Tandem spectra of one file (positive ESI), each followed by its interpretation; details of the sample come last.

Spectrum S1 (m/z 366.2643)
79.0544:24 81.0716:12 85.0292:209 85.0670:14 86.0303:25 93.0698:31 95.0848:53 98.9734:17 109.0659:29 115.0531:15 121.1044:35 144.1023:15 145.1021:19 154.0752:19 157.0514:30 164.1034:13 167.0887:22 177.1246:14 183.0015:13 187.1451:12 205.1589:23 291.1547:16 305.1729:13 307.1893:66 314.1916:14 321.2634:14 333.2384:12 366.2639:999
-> acylcarnitine; CAR 14:3; C21H35NO4; [M+H]+. Retention 405 s.
Peak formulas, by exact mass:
79.0544 C6H7+
85.0292 C4H5O2+
93.0698 C7H9+
109.0659 C7H9O+
144.1023 C7H14NO2+
145.1021 C11H13+
205.1589 C14H21O+
366.2639 C21H36NO4+ precursor

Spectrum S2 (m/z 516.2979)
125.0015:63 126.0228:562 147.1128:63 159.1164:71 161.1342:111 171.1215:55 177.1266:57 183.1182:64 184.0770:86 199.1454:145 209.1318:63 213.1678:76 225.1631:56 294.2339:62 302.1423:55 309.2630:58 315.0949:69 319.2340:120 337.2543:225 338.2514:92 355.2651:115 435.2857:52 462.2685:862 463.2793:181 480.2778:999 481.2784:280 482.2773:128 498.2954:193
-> taurohyocholic acid, CC(CCC(=O)NCCS(=O)(=O)O)C1CCC2C3C(O)C(O)C4CC(O)CCC4(C)C3CCC12C or a close isomer (C26H45NO7S, [M+H]+). Class: Steroids and steroid derivatives. (p = 0.91). Retention 413 s.
Structure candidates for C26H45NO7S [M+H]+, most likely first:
taurohyocholic acid, CC(CCC(=O)NCCS(=O)(=O)O)C1CCC2C3C(O)C(O)C4CC(O)CCC4(C)C3CCC12C: 37%
CC(CCC(=O)NCCS(=O)(=O)O)C1CCC2C3CC(O)C4CC(O)CCC4(C)C3CC(O)C12C: 7%
CC(CCC(=O)NCCS(=O)(=O)O)C1CCC2C3(O)CCC4CC(O)CCC4(C)C3CC(O)C12C: 5%
none of these: 51%
Peak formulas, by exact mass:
126.0228 C2H8NO3S+
171.1215 C10H19S+
183.1182 C14H15+
184.0770 C12H10NO+
213.1678 C13H25S+
302.1423 C14H24NO4S+
309.2630 C20H37S+
319.2340 C20H33NS+•
337.2543 C24H33O+
338.2514 C20H36NOS+
355.2651 C24H35O2+
462.2685 C26H40NO4S+ (loss of 3 H2O)
463.2793 C26H41NO4S+•
480.2778 C26H42NO5S+ (loss of 2 H2O)

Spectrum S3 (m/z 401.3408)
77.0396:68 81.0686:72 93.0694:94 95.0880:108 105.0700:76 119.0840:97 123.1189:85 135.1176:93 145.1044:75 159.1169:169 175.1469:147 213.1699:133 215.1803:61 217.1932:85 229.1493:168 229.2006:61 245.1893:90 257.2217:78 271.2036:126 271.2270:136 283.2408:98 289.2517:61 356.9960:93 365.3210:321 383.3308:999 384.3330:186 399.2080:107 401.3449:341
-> Composition C27H45O2+; not identified further. (p = 0.99). Retention 426 s.
Structure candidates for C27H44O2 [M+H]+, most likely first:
alfacalcidol, C=C1C(=CC=C2CCCC3(C)C2CCC3C(C)CCCC(C)C)CC(O)CC1O: 25%
cholesta-5,7-dien-3beta,25-diol, CC(CCCC(C)(C)O)C1CCC2C3=CC=C4CC(O)CCC4(C)C3CCC21C: 21%
3beta-hydroxy-5-cholesten-26-al, CC(C=O)CCCC(C)C1CCC2C3CC=C4CC(O)CCC4(C)C3CCC12C: 7%
none of these: 47%
Peak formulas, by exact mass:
77.0396 C6H5+
93.0694 C7H9+
105.0700 C8H9+
135.1176 C10H15+
159.1169 C12H15+
215.1803 C16H23+
365.3210 C27H41+ (loss of 2 H2O)
383.3308 C27H43O+ (loss of H2O)
401.3449 C27H45O2+ precursor

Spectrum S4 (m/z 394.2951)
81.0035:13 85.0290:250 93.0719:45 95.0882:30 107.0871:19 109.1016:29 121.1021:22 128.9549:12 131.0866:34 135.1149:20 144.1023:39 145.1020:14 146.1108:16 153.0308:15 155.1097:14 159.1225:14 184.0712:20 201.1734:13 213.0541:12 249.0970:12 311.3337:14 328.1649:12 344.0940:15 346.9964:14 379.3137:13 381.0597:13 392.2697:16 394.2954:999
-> Composition C23H40NO4+; not identified further. (p = 0.99). Retention 454 s.
Peak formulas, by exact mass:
85.0290 C4H5O2+
109.1016 C8H13+
121.1021 C9H13+
131.0866 C10H11+
144.1023 C7H14NO2+
145.1020 C11H13+
394.2954 C23H40NO4+ precursor

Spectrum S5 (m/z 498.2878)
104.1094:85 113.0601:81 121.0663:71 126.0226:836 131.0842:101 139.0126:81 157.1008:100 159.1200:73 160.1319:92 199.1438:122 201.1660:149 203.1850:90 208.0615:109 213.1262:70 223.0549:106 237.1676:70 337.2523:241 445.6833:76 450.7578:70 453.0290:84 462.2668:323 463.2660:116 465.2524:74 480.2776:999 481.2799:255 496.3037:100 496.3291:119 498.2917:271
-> Composition C26H44NO6S+; not identified further. Class: Steroids and steroid derivatives. (p = 0.99). Retention 470 s.
Peak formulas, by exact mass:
113.0601 C6H9O2+
121.0663 C8H9O+
126.0226 C2H8NO3S+
159.1200 C9H19S+
208.0615 C10H10NO4+
237.1676 C15H25S+
337.2523 C24H33O+
462.2668 C26H40NO4S+ (loss of 2 H2O)
480.2776 C26H42NO5S+ (loss of H2O)
498.2917 C26H44NO6S+ precursor

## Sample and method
Source: Mus musculus
Acquired on: maXis 4G
Preparation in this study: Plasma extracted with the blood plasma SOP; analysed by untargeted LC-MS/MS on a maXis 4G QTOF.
This injection: group: germ-free mouse
Title: Nobel twin study blood plasma
